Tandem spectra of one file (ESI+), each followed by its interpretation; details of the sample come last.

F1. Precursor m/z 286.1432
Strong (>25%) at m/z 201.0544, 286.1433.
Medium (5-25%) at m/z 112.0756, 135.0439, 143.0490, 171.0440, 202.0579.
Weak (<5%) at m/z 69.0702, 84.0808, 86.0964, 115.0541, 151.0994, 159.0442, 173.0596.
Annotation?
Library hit: Piperine; C17H19NO3; [M+H]+; O=C(C=CC=Cc1ccc2c(c1)OCO2)N1CCCCC1. tR 5.3 min.
Peak formulas, by exact mass: 69.0702 C5H9+ | 84.0808 C5H10N+ tetrahydropyridinium (piperidine type) | 86.0964 C5H12N+ (piece *N1CCCCC1) | 112.0756 C6H10NO+ (piece *C(=O)N1CCCCC1) | 115.0541 C9H7+ | 135.0439 C8H7O2+ | 143.0490 C10H7O+ | 159.0442 C10H7O2+ | 171.0440 C11H7O2+ | 173.0596 C11H9O2+ (piece *C=CC=Cc1ccc2c(c1)OCO2) | 201.0544 C12H9O3+ (piece *C(=O)C=CC=Cc1ccc2c(c1)OCO2) | 286.1433 C17H20NO3+ (precursor)

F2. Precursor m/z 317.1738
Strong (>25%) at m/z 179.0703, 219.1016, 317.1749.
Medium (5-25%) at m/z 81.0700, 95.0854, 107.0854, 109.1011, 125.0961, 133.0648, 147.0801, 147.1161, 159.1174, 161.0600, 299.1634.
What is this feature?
Composition C19H25O4+; not identified further. Confidence 0.99. tR 5.3 min.
Peak formulas, by exact mass: 81.0700 C6H9+ | 95.0854 C7H11+ | 107.0854 C8H11+ | 109.1011 C8H13+ | 125.0961 C8H13O+ | 133.0648 C9H9O+ | 147.0801 C10H11O+ | 147.1161 C11H15+ | 159.1174 C12H15+ | 161.0600 C10H9O2+ | 179.0703 C10H11O3+ | 219.1016 C13H15O3+ loss of C6H10O | 299.1634 C19H23O3+ loss of H2O | 317.1749 C19H25O4+ (precursor)

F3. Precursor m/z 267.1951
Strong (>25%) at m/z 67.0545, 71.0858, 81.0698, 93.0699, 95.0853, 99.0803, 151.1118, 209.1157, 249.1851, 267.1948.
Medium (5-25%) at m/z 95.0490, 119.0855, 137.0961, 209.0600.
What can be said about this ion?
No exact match. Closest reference: FA 18:3;O2 ([M+H-H2O]+ 293.2111), shifted by -26.0157 (-C2H2). 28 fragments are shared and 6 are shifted. That gives C16H27O3+. The formula is firmer than the structure. tR 5.3 min.
Peak formulas, by exact mass: 67.0545 C5H7+ | 71.0858 C5H11+ | 81.0698 C6H9+ | 93.0699 C7H9+ | 95.0490 C6H7O+ | 95.0853 C7H11+ | 99.0803 C6H11O+ | 119.0855 C9H11+ | 137.0961 C9H13O+ | 151.1118 C10H15O+ | 249.1851 C16H25O2+ loss of H2O | 267.1948 C16H27O3+ (precursor)

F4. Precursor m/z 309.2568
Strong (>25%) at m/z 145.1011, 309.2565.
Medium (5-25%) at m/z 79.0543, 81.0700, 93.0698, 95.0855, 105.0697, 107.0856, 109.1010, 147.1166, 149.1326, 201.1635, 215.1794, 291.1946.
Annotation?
Composition C23H33+; not identified further. Possibly formed in the source. Confidence 0.98. tR 5.4 min.
Peak formulas, by exact mass: 79.0543 C6H7+ | 81.0700 C6H9+ | 93.0698 C7H9+ | 95.0855 C7H11+ | 105.0697 C8H9+ | 107.0856 C8H11+ | 109.1010 C8H13+ | 145.1011 C11H13+ | 147.1166 C11H15+ | 149.1326 C11H17+ | 201.1635 C15H21+ | 215.1794 C16H23+ loss of C7H10 | 309.2565 C23H33+ (precursor)

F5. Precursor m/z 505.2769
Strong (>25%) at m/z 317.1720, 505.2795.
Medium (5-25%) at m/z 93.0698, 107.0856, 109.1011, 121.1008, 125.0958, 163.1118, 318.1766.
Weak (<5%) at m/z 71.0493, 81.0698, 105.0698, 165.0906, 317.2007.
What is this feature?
Ion C26H42NaO8+, likely [M+Na]+ of C26H42O8; structure open. Confidence 0.93. tR 5.5 min.
Peak formulas, by exact mass: 93.0698 C7H9+ | 105.0698 C8H9+ | 107.0856 C8H11+ | 109.1011 C8H13+ | 121.1008 C9H13+ | 125.0958 C8H13O+ | 163.1118 C11H15O+ | 317.1720 C17H26NaO4+ | 505.2795 C26H42NaO8+ (precursor)

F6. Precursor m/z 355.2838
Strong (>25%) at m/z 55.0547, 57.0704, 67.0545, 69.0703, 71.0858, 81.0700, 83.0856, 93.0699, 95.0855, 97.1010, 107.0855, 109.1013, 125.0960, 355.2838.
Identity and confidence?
Composition C21H39O4+; not identified further. Confidence 1.00. tR 5.5 min.
Peak formulas, by exact mass: 55.0547 C4H7+ | 57.0704 C4H9+ | 67.0545 C5H7+ | 69.0703 C5H9+ | 71.0858 C5H11+ | 81.0700 C6H9+ | 83.0856 C6H11+ | 93.0699 C7H9+ | 95.0855 C7H11+ | 97.1010 C7H13+ | 107.0855 C8H11+ | 109.1013 C8H13+ | 125.0960 C8H13O+ | 355.2838 C21H39O4+ (precursor)

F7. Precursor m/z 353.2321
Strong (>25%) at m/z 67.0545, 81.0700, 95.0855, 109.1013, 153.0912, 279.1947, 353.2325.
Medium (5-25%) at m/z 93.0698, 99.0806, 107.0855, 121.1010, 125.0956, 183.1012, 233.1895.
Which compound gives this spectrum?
Composition C20H33O5+; not identified further. Confidence 0.96. tR 5.5 min.
Peak formulas, by exact mass: 67.0545 C5H7+ | 81.0700 C6H9+ | 93.0698 C7H9+ | 95.0855 C7H11+ | 99.0806 C6H11O+ | 107.0855 C8H11+ | 109.1013 C8H13+ | 121.1010 C9H13+ | 125.0956 C8H13O+ | 153.0912 C9H13O2+ | 183.1012 C10H15O3+ | 233.1895 C16H25O+ | 279.1947 C17H27O3+ loss of C3H6O2 | 353.2325 C20H33O5+ (precursor)

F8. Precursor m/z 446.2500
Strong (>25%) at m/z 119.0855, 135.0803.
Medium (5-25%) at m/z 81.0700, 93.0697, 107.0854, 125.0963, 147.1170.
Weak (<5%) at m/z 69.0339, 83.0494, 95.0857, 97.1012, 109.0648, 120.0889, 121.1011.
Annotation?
C24H33N5NaO2+ fits the precursor and fragments; [M+Na]+ of C24H33N5O2. Structure not assigned. tR 5.5 min.
Peak formulas, by exact mass: 69.0339 C4H5O+ | 81.0700 C6H9+ | 83.0494 C5H7O+ | 93.0697 C7H9+ | 95.0857 C7H11+ | 97.1012 C7H13+ | 107.0854 C8H11+ | 119.0855 C9H11+ | 125.0963 C8H13O+ | 135.0803 C9H11O+ | 147.1170 C11H15+

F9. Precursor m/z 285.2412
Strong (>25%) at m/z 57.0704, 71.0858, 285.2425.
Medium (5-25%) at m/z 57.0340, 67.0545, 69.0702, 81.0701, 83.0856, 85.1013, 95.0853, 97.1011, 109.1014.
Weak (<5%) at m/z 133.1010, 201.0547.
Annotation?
C17H34O4, seen as [M+H-H2O]+: MG 14:0. tR 5.6 min.
Peak formulas, by exact mass: 57.0340 C3H5O+ | 57.0704 C4H9+ | 67.0545 C5H7+ | 69.0702 C5H9+ | 71.0858 C5H11+ | 81.0701 C6H9+ | 83.0856 C6H11+ | 85.1013 C6H13+ | 95.0853 C7H11+ | 97.1011 C7H13+ | 109.1014 C8H13+ | 285.2425 C17H33O3+ (precursor)

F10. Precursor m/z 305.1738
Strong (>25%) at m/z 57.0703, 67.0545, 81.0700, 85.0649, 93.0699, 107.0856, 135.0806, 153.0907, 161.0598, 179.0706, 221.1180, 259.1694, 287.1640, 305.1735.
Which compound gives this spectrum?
Ion formula probably C18H25O4+. Confidence 0.78. tR 5.6 min.
Peak formulas, by exact mass: 57.0703 C4H9+ | 67.0545 C5H7+ | 81.0700 C6H9+ | 85.0649 C5H9O+ | 93.0699 C7H9+ | 107.0856 C8H11+ | 135.0806 C9H11O+ | 153.0907 C9H13O2+ | 161.0598 C10H9O2+ | 179.0706 C10H11O3+ | 221.1180 C13H17O3+ loss of C5H8O | 259.1694 C17H23O2+ loss of CH2O2 | 287.1640 C18H23O3+ loss of H2O | 305.1735 C18H25O4+ (precursor)

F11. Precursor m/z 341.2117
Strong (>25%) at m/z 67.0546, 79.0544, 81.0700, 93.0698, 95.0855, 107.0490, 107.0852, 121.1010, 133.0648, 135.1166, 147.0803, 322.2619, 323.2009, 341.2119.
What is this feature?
Composition C22H29O3+; not identified further. Confidence 0.99. tR 5.7 min.
Peak formulas, by exact mass: 67.0546 C5H7+ | 79.0544 C6H7+ | 81.0700 C6H9+ | 93.0698 C7H9+ | 95.0855 C7H11+ | 107.0490 C7H7O+ | 107.0852 C8H11+ | 121.1010 C9H13+ | 133.0648 C9H9O+ | 135.1166 C10H15+ | 147.0803 C10H11O+ | 323.2009 C22H27O2+ loss of H2O | 341.2119 C22H29O3+ (precursor)

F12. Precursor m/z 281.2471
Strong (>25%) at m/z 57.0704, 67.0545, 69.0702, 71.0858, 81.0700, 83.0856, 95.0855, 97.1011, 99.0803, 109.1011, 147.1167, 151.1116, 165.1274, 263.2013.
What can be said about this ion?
Level 3: C18H32O2 | [M+H]+ | FA 18:2 or isomer. Alternative with the same formula: Chaulmoogric Acid. Belongs to fatty acid. tR 5.7 min.
Peak formulas, by exact mass: 57.0704 C4H9+ | 67.0545 C5H7+ | 69.0702 C5H9+ | 71.0858 C5H11+ | 81.0700 C6H9+ | 83.0856 C6H11+ | 95.0855 C7H11+ | 97.1011 C7H13+ | 99.0803 C6H11O+ | 109.1011 C8H13+ | 147.1167 C11H15+

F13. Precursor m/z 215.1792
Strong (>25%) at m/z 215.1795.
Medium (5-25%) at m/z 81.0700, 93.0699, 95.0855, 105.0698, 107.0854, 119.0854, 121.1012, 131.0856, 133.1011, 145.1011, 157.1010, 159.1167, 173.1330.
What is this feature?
Composition C16H23+; not identified further. Confidence 1.00. tR 5.7 min.
Peak formulas, by exact mass: 81.0700 C6H9+ | 93.0699 C7H9+ | 95.0855 C7H11+ | 105.0698 C8H9+ | 107.0854 C8H11+ | 119.0854 C9H11+ loss of C7H12 | 121.1012 C9H13+ loss of C7H10 | 131.0856 C10H11+ loss of C6H12 | 133.1011 C10H13+ loss of C6H10 | 145.1011 C11H13+ loss of C5H10 | 157.1010 C12H13+ loss of C4H10 | 159.1167 C12H15+ loss of C4H8 | 173.1330 C13H17+ loss of C3H6 | 215.1795 C16H23+ (precursor)

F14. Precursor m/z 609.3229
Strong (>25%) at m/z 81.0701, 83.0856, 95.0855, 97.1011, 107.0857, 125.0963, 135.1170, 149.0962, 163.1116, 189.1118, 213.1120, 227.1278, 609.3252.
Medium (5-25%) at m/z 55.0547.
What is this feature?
Ion C30H50NaO11+, likely [M+Na]+ of C30H50O11; structure open. Likely class: Glycerolipids. This ion alone may not settle the call. Confidence 0.92. tR 5.8 min.
Peak formulas, by exact mass: 55.0547 C4H7+ | 81.0701 C6H9+ | 83.0856 C6H11+ | 95.0855 C7H11+ | 97.1011 C7H13+ | 107.0857 C8H11+ | 125.0963 C8H13O+ | 135.1170 C10H15+ | 149.0962 C10H13O+ | 163.1116 C11H15O+ | 189.1118 C9H17O4+ | 213.1120 C11H17O4+ | 227.1278 C12H19O4+ | 609.3252 C30H50NaO11+ (precursor)

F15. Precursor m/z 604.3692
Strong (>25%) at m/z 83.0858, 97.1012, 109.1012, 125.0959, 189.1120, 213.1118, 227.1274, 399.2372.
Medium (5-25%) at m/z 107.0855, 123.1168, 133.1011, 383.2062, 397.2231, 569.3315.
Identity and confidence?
Ion C30H54NO11+, likely [M+NH4]+ of C30H50O11; structure open. Likely class: Glycerolipids. Confidence 0.96. tR 5.8 min.
Peak formulas, by exact mass: 83.0858 C6H11+ | 97.1012 C7H13+ | 107.0855 C8H11+ | 109.1012 C8H13+ | 123.1168 C9H15+ | 125.0959 C8H13O+ | 133.1011 C10H13+ | 189.1120 C9H17O4+ | 213.1118 C11H17O4+ | 227.1274 C12H19O4+ | 383.2062 C20H31O7+ | 397.2231 C21H33O7+ | 399.2372 C21H35O7+ | 569.3315 C30H49O10+ loss of H2O + NH3

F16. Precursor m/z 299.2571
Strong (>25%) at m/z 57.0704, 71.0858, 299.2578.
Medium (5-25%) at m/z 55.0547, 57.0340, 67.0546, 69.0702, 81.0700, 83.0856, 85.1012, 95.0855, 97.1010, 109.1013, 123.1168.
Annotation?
Composition C18H35O3+; not identified further. Likely class: Glycerolipids. Confidence 1.00. tR 5.9 min.
Peak formulas, by exact mass: 55.0547 C4H7+ | 57.0340 C3H5O+ | 57.0704 C4H9+ | 67.0546 C5H7+ | 69.0702 C5H9+ | 71.0858 C5H11+ | 81.0700 C6H9+ | 83.0856 C6H11+ | 85.1012 C6H13+ | 95.0855 C7H11+ | 97.1010 C7H13+ | 109.1013 C8H13+ | 123.1168 C9H15+ | 299.2578 C18H35O3+ (precursor)

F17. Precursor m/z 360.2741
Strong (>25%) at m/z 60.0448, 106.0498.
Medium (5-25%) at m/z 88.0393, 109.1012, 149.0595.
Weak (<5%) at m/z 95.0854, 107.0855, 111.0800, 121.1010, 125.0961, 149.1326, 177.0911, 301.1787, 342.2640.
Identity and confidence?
Ion C19H38NO5+, likely [M+H]+ of C19H37NO5; structure open. Likely class: Carboxylic acids and derivatives. Confidence 0.98. tR 5.9 min.
Peak formulas, by exact mass: 60.0448 C2H6NO+ | 88.0393 C3H6NO2+ | 95.0854 C7H11+ | 106.0498 C3H8NO3+ | 109.1012 C8H13+ | 149.0595 C9H9O2+
Possible structures for C19H37NO5 [M+H]+ (probability): O=C(CCCCCCCCCCCCCCCO)NC(CO)C(=O)O (in silico) (0.10) | 3-hydroxyhexadecanoyl serine, CCCCCCCCCCCCCC(O)CC(=O)NC(CO)C(=O)O (in silico) (0.04) | none of these (0.86)

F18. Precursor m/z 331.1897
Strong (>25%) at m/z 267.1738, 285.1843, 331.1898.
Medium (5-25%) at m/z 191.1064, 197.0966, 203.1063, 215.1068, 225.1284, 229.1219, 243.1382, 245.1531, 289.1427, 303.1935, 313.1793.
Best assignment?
Neutral formula C20H26O4 ([M+H]+); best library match carnosol, SMILES C(C)(C)c1cc2c(c(O)c1O)C13CCCC(C)(C)C1CC2OC3=O. tR 5.9 min.
Peak formulas, by exact mass: 191.1064 C12H15O2+ | 197.0966 C14H13O+ | 203.1063 C13H15O2+ | 215.1068 C14H15O2+ | 229.1219 C15H17O2+ | 243.1382 C16H19O2+ loss of C4H8O2 | 245.1531 C16H21O2+ loss of C4H6O2 | 267.1738 C19H23O+ loss of CH2O2 + H2O | 285.1843 C19H25O2+ loss of CH2O2 | 289.1427 C17H21O4+ loss of C3H6 | 313.1793 C20H25O3+ loss of H2O | 331.1898 C20H27O4+ (precursor)

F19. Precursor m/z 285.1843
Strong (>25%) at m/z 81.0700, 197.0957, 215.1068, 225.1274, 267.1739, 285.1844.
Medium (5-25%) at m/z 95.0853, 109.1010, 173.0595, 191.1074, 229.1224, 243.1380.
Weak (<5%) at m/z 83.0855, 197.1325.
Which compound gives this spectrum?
Composition C19H25O2+; not identified further. Possibly formed in the source. Confidence 1.00. tR 5.9 min.
Peak formulas, by exact mass: 81.0700 C6H9+ | 83.0855 C6H11+ | 95.0853 C7H11+ | 109.1010 C8H13+ | 173.0595 C11H9O2+ | 191.1074 C12H15O2+ loss of C7H10 | 197.0957 C14H13O+ loss of C5H12O | 197.1325 C15H17+ loss of C4H8O2 | 215.1068 C14H15O2+ loss of C5H10 | 225.1274 C16H17O+ loss of C3H8O | 229.1224 C15H17O2+ loss of C4H8 | 243.1380 C16H19O2+ loss of C3H6 | 267.1739 C19H23O+ loss of H2O | 285.1844 C19H25O2+ (precursor)

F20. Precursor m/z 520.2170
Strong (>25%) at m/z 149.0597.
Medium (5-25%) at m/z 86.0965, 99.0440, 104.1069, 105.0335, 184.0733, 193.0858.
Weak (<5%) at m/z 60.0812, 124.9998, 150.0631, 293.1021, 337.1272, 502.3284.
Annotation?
Composition C26H34NO10+; not identified further. Likely class: Benzene and substituted derivatives. Confidence 0.99. tR 6.0 min.
Peak formulas, by exact mass: 99.0440 C5H7O2+ | 105.0335 C7H5O+ | 149.0597 C9H9O2+ | 184.0733 C9H12O4+• | 193.0858 C11H13O3+

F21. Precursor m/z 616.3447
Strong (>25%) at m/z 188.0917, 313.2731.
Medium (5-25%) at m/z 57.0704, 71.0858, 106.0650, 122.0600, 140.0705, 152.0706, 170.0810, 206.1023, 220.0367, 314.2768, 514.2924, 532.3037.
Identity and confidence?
Ion C27H55NO12P+, likely [M+H]+ of C27H54NO12P; structure open. Confidence 0.95. tR 6.0 min.
Peak formulas, by exact mass: 57.0704 C4H9+ | 71.0858 C5H11+ | 106.0650 C7H8N+ | 122.0600 C7H8NO+ | 140.0705 C7H10NO2+ | 152.0706 C8H10NO2+ | 170.0810 C8H12NO3+ | 188.0917 C8H14NO4+ | 206.1023 C8H16NO5+ | 220.0367 C7H11NO5P+ | 313.2731 C19H37O3+ | 514.2924 C26H45NO7P+ | 532.3037 C26H47NO8P+ loss of CH8O4
Possible structures for C27H54NO12P [M+H]+ (probability): CCCCCCCCCCCCCCCC(=O)OCC(O)COP(=O)(O)OCCNCC1(O)OCC(O)C(O)C1O (0.24) | CCCCCCCCCCCCCCCC(=O)OC(CO)COP(=O)(O)OCCNCC1(O)OCC(O)C(O)C1O (0.09) | none of these (0.67)

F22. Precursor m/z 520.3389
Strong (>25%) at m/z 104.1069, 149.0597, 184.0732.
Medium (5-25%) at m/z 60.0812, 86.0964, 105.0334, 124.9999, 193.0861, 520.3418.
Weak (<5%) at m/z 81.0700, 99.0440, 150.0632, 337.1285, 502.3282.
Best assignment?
LPC 18:2, C26H50NO7P, [M+H]+; lysophosphatidylcholine by its class-specific fragments. tR 6.0 min.
Peak formulas, by exact mass: 60.0812 C3H10N+ | 86.0964 C5H12N+ | 99.0440 C5H7O2+ | 104.1069 C5H14NO+ | 105.0334 C7H5O+ | 124.9999 C2H6O4P+ | 149.0597 C9H9O2+ | 184.0732 C5H15NO4P+ | 193.0861 C11H13O3+ | 520.3418 C26H51NO7P+ (precursor)

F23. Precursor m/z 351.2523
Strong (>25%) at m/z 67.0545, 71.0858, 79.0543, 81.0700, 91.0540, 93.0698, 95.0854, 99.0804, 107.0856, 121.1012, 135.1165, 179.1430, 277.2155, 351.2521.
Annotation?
Composition C21H35O4+; not identified further. Confidence 1.00. tR 6.0 min.
Peak formulas, by exact mass: 67.0545 C5H7+ | 71.0858 C5H11+ | 79.0543 C6H7+ | 81.0700 C6H9+ | 91.0540 C7H7+ | 93.0698 C7H9+ | 95.0854 C7H11+ | 99.0804 C6H11O+ | 107.0856 C8H11+ | 121.1012 C9H13+ | 135.1165 C10H15+ | 179.1430 C12H19O+ | 277.2155 C18H29O2+ loss of C3H6O2 | 351.2521 C21H35O4+ (precursor)

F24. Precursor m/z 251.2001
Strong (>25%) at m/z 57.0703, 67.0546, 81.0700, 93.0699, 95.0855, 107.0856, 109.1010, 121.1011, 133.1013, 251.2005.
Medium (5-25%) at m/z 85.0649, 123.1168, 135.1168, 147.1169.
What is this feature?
Composition C16H27O2+; not identified further. Likely class: Fatty Acyls. Confidence 1.00. tR 6.1 min.
Peak formulas, by exact mass: 57.0703 C4H9+ | 67.0546 C5H7+ | 81.0700 C6H9+ | 85.0649 C5H9O+ | 93.0699 C7H9+ | 95.0855 C7H11+ | 107.0856 C8H11+ | 109.1010 C8H13+ | 121.1011 C9H13+ | 123.1168 C9H15+ | 133.1013 C10H13+ | 135.1168 C10H15+ | 147.1169 C11H15+ | 251.2005 C16H27O2+ (precursor)

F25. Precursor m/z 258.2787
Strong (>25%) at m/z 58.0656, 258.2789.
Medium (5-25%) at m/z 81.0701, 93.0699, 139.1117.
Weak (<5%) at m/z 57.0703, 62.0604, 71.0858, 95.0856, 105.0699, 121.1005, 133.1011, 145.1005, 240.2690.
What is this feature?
Composition C16H36NO+; not identified further. Confidence 0.97. tR 6.1 min.
Peak formulas, by exact mass: 57.0703 C4H9+ | 58.0656 C3H8N+ | 62.0604 C2H8NO+ | 71.0858 C5H11+ | 81.0701 C6H9+ | 95.0856 C7H11+ | 240.2690 C16H34N+ loss of H2O | 258.2789 C16H36NO+ (precursor)

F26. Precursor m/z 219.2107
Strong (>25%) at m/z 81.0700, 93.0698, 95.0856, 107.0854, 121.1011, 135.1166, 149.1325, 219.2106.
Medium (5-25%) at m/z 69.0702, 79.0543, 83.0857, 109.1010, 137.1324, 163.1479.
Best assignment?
Composition C16H27+; not identified further. Confidence 1.00. tR 6.1 min.
Peak formulas, by exact mass: 69.0702 C5H9+ | 79.0543 C6H7+ | 81.0700 C6H9+ | 83.0857 C6H11+ | 93.0698 C7H9+ | 95.0856 C7H11+ | 107.0854 C8H11+ | 109.1010 C8H13+ | 121.1011 C9H13+ loss of C7H14 | 135.1166 C10H15+ loss of C6H12 | 137.1324 C10H17+ loss of C6H10 | 149.1325 C11H17+ loss of C5H10 | 163.1479 C12H19+ loss of C4H8 | 219.2106 C16H27+ (precursor)

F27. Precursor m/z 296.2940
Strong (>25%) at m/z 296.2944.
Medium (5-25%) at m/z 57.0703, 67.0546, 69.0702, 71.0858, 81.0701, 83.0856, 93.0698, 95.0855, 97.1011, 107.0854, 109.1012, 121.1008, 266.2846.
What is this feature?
Composition C19H38NO+; not identified further. Confidence 0.92. tR 6.2 min.
Peak formulas, by exact mass: 57.0703 C4H9+ | 67.0546 C5H7+ | 69.0702 C5H9+ | 71.0858 C5H11+ | 81.0701 C6H9+ | 83.0856 C6H11+ | 93.0698 C7H9+ | 95.0855 C7H11+ | 97.1011 C7H13+ | 107.0854 C8H11+ | 109.1012 C8H13+ | 121.1008 C9H13+ | 266.2846 C18H36N+ loss of CH2O | 296.2944 C19H38NO+ (precursor)

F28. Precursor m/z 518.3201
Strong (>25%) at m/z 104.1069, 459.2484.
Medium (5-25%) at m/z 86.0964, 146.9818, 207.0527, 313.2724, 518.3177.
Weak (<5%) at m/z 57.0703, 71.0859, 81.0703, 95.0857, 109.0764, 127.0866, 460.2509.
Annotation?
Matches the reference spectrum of LPC 16:0: C24H50NO7P, ion [M+Na]+. The spectrum gives chain length, not branching or attachment site. Belongs to lysophosphatidylcholine. tR 6.2 min.
Peak formulas, by exact mass: 57.0703 C4H9+ | 71.0859 C5H11+ | 86.0964 C5H12N+ | 95.0857 C7H11+ | 104.1069 C5H14NO+ | 146.9818 C2H5NaO4P+ | 313.2724 C19H37O3+ | 459.2484 C21H41NaO7P+ loss of C3H9N | 518.3177 C24H50NNaO7P+ (precursor)

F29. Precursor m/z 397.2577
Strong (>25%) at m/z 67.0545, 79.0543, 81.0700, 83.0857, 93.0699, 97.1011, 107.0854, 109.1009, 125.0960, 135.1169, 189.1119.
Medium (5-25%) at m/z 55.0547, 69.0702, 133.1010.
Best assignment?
Ion formula probably C22H37O6+. Confidence 0.64. tR 6.2 min.
Peak formulas, by exact mass: 55.0547 C4H7+ | 67.0545 C5H7+ | 69.0702 C5H9+ | 79.0543 C6H7+ | 81.0700 C6H9+ | 83.0857 C6H11+ | 93.0699 C7H9+ | 97.1011 C7H13+ | 107.0854 C8H11+ | 109.1009 C8H13+ | 125.0960 C8H13O+ | 133.1010 C10H13+ | 135.1169 C10H15+ | 189.1119 C9H17O4+

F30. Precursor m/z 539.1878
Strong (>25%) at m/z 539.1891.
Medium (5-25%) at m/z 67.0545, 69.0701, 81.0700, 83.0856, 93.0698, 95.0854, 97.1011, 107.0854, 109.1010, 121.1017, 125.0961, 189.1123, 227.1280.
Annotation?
Ion C27H32NaO10+, likely [M+Na]+ of C27H32O10; structure open. Likely class: Benzene and substituted derivatives. This ion alone may not settle the call. Confidence 0.91. tR 6.2 min.
Peak formulas, by exact mass: 67.0545 C5H7+ | 69.0701 C5H9+ | 81.0700 C6H9+ | 83.0856 C6H11+ | 93.0698 C7H9+ | 95.0854 C7H11+ | 97.1011 C7H13+ | 107.0854 C8H11+ | 109.1010 C8H13+ | 121.1017 C9H13+ | 125.0961 C8H13O+ | 189.1123 C9H17O4+ | 227.1280 C12H19O4+ | 539.1891 C27H32NaO10+ (precursor)

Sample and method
Species: Homo sapiens
Acquired on: Q Exactive
Preparation in this study: Stool extracted with ethanol-water (9:1); reverse-phase C18 LC-MS/MS on a Q Exactive, positive electrospray mode, 5 uL injection.
Treatment: sleep restriction/sleep loss
Method: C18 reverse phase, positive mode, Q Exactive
Extract: ethanol-water (9:1)
Material: stool
Time: visit 2
Study: ONR Primary - Stool
Accession: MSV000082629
